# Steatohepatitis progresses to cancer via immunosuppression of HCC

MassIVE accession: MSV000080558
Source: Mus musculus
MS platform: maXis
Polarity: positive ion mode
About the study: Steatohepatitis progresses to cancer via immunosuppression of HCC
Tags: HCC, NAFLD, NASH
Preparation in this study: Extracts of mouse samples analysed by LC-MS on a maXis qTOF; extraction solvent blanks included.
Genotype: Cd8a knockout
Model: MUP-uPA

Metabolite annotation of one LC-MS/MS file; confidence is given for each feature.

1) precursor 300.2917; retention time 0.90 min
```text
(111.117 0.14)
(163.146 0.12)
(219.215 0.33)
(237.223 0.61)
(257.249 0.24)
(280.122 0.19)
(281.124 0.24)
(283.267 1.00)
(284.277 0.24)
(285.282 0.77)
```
Ion formula C18H38NO2+; adduct and structure open. Confidence 0.96.
Peaks: 283.267 = C18H35O2+ | 257.249 = C16H33O2+ | 237.223 = C16H29O+ | 111.117 = C8H15+

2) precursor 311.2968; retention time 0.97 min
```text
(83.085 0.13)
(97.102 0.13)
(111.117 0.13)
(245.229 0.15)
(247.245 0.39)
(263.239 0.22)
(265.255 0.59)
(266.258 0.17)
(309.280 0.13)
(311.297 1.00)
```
Tentative: FA 18:1 ethyl ester (C20H38O2, [M+H]+). Compound class: fatty acid ester.
Peaks: 311.297 = C20H39O2+ precursor | 265.255 = C18H33O+ | 247.245 = C18H31+ | 111.117 = C8H15+ | 97.102 = C7H13+ | 83.085 = C6H11+

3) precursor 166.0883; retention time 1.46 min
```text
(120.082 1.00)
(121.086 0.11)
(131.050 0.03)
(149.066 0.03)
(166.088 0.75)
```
Best structure, with high confidence: Phenylalanine, NC(Cc1ccccc1)C(=O)O (C9H11NO2, [M+H]+). Class: Carboxylic acids and derivatives. Confidence 0.93.
Peaks: 166.088 = C9H12NO2+ precursor | 120.082 = C8H10N+ phenylalanine immonium
Possible structures for C9H11NO2 [M+H]+ (probability): Phenylalanine, NC(Cc1ccccc1)C(=O)O, p=93% | not listed, p=7%

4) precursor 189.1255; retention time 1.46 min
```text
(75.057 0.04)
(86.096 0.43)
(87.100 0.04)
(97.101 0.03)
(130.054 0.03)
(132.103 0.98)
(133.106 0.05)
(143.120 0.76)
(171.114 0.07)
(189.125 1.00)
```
Ion C8H17N2O3+, likely [M+H]+ of C8H16N2O3; structure open. Class: Carboxylic acids and derivatives. Confidence 0.93.
Peaks: 189.125 = C8H17N2O3+ precursor | 171.114 = C8H15N2O2+ | 143.120 = C7H15N2O+ | 132.103 = C6H14NO2+ | 86.096 = C5H12N+ | 75.057 = C2H7N2O+
Possible structures for C8H16N2O3 [M+H]+ (probability): Gly-Ile, CCC(C)C(NC(=O)CN)C(=O)O, p=15% | Gly-Leu, CC(C)CC(NC(=O)CN)C(=O)O, p=12% | not listed, p=73%

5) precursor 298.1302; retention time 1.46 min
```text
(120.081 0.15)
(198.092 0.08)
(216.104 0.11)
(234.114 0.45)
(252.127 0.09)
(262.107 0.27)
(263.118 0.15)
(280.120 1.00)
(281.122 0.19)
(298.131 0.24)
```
Ion C14H20NO6+, likely [M+H]+ of C14H19NO6; structure open. Confidence 0.92.
Peaks: 298.131 = C14H20NO6+ precursor | 280.120 = C14H18NO5+ | 262.107 = C14H16NO4+ | 252.127 = C13H18NO4+ | 234.114 = C13H16NO3+ | 216.104 = C13H14NO2+ | 198.092 = C13H12NO+ | 120.081 = C8H10N+
Possible structures for C14H19NO6 [M+H]+ (probability): O=C(O)C(Cc1ccccc1)NCC1(O)OCC(O)C1O, p=24% | O=C(O)C(Cc1ccccc1)NCC(=O)C(O)C(O)CO, p=19% | not listed, p=57%

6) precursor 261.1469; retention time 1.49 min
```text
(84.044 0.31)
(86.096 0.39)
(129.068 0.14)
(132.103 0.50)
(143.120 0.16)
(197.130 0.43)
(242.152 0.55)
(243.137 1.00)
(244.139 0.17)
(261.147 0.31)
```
Ion C11H21N2O5+, likely [M+H]+ of C11H20N2O5; structure open. Class: Carboxylic acids and derivatives. Confidence 0.95.
Peaks: 261.147 = C11H21N2O5+ precursor | 243.137 = C11H19N2O4+ | 197.130 = C10H17N2O2+ | 143.120 = C7H15N2O+ | 132.103 = C6H14NO2+ | 129.068 = C5H9N2O2+ | 86.096 = C5H12N+ | 84.044 = C4H6NO+
Possible structures for C11H20N2O5 [M+H]+ (probability): Glu-Leu, CC(C)CC(NC(=O)C(N)CCC(=O)O)C(=O)O, p=17% | glutamylisoleucine, CCC(C)C(NC(=O)C(N)CCC(=O)O)C(=O)O, p=14% | gamma-Glutamylleucine, CC(C)CC(NC(=O)CCC(N)C(=O)O)C(=O)O, p=5% | not listed, p=64%

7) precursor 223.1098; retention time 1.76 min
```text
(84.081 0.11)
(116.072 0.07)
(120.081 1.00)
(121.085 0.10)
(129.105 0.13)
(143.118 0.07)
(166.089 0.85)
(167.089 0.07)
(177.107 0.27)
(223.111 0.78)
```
Formula C11H14N2O3, ion [M+H]+. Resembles Glycyl-L-phenylalanine (NCC(=O)NC(Cc1ccccc1)C(=O)O) but not peak for peak; possibly an isomer. Class: Carboxylic acids and derivatives.
Peaks: 223.111 = C11H15N2O3+ precursor | 166.089 = C9H12NO2+ | 120.081 = C8H10N+

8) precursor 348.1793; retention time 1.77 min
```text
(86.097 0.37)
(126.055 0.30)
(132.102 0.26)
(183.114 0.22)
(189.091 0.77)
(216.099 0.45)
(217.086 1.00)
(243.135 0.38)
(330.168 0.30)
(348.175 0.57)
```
Ion C14H26N3O7+, likely [M+H]+ of C14H25N3O7; structure open. Confidence 0.94.
Peaks: 348.175 = C14H26N3O7+ precursor | 330.168 = C14H24N3O6+ | 243.135 = C11H19N2O4+ | 216.099 = C8H14N3O4+ | 183.114 = C9H15N2O2+ | 132.102 = C6H14NO2+ | 126.055 = C6H8NO2+ | 86.097 = C5H12N+

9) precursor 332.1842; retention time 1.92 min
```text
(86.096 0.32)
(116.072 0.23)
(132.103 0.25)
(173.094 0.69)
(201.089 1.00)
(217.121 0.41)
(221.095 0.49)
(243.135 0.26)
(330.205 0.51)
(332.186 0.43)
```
Ion C14H26N3O6+, likely [M+H]+ of C14H25N3O6; structure open. Confidence 0.95.
Peaks: 332.186 = C14H26N3O6+ precursor | 243.135 = C11H19N2O4+ | 221.095 = C11H13N2O3+ | 217.121 = C9H17N2O4+ | 201.089 = C8H13N2O4+ | 173.094 = C7H13N2O3+ | 132.103 = C6H14NO2+ | 116.072 = C5H10NO2+ | 86.096 = C5H12N+
Possible structures for C14H25N3O6 [M+H]+ (probability): Glu-Ala-Leu, CC(C)CC(NC(=O)C(C)NC(=O)C(N)CCC(=O)O)C(=O)O, p=7% | Glu-Ala-Ile, CCC(C)C(NC(=O)C(C)NC(=O)C(N)CCC(=O)O)C(=O)O, p=4% | not listed, p=89%

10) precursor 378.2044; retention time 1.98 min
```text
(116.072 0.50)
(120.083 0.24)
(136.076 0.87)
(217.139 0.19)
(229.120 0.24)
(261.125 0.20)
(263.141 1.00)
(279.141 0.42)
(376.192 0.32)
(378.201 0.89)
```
Ion C19H28N3O5+, likely [M+H]+ of C19H27N3O5; structure open. Confidence 0.93.
Peaks: 378.201 = C19H28N3O5+ precursor | 263.141 = C14H19N2O3+ | 261.125 = C14H17N2O3+ | 229.120 = C10H17N2O4+ | 136.076 = C8H10NO+ | 120.083 = C8H10N+ | 116.072 = C5H10NO2+
Possible structures for C19H27N3O5 [M+H]+ (probability): Val-Tyr-Pro, CC(C)C(N)C(=O)NC(Cc1ccc(O)cc1)C(=O)N1CCCC1C(=O)O, p=13% | Tyr-Val-Pro, CC(C)C(NC(=O)C(N)Cc1ccc(O)cc1)C(=O)N1CCCC1C(=O)O, p=4% | not listed, p=83%

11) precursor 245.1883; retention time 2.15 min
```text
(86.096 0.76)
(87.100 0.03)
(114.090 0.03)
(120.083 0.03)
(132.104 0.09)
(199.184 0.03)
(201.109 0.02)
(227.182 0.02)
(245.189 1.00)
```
C12H24N2O3, seen as [M+H]+. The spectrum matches Leucylleucine, CC(C)CC(N)C(=O)NC(CC(C)C)C(=O)O (MSI level 2). The isomer H-Leu-Ile-OH (CCC(C)C(NC(=O)C(N)CC(C)C)C(=O)O) fits about as well.
Peaks: 245.189 = C12H25N2O3+ precursor | 132.104 = C6H14NO2+ | 120.083 = C8H10N+ | 114.090 = C6H12NO+ | 86.096 = C5H12N+

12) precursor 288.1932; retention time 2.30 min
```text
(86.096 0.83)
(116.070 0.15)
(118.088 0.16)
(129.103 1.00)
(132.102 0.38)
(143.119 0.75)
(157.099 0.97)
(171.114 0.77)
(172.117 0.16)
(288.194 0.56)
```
Ion C13H26N3O4+, likely [M+H]+ of C13H25N3O4; structure open. Confidence 0.97.
Peaks: 288.194 = C13H26N3O4+ precursor | 171.114 = C8H15N2O2+ | 157.099 = C7H13N2O2+ | 143.119 = C7H15N2O+ | 132.102 = C6H14NO2+ | 129.103 = C6H13N2O+ | 118.088 = C5H12NO2+ | 116.070 = C5H10NO2+ | 86.096 = C5H12N+
Possible structures for C13H25N3O4 [M+H]+ (probability): Gly-Val-Leu, CC(C)CC(NC(=O)C(NC(=O)CN)C(C)C)C(=O)O, p=16% | Gly-Leu-Val, CC(C)CC(NC(=O)CN)C(=O)NC(C(=O)O)C(C)C, p=11% | Gly-Val-Ile, CCC(C)C(NC(=O)C(NC(=O)CN)C(C)C)C(=O)O, p=9% | Gly-Ile-Val, CCC(C)C(NC(=O)CN)C(=O)NC(C(=O)O)C(C)C, p=7% | not listed, p=57%
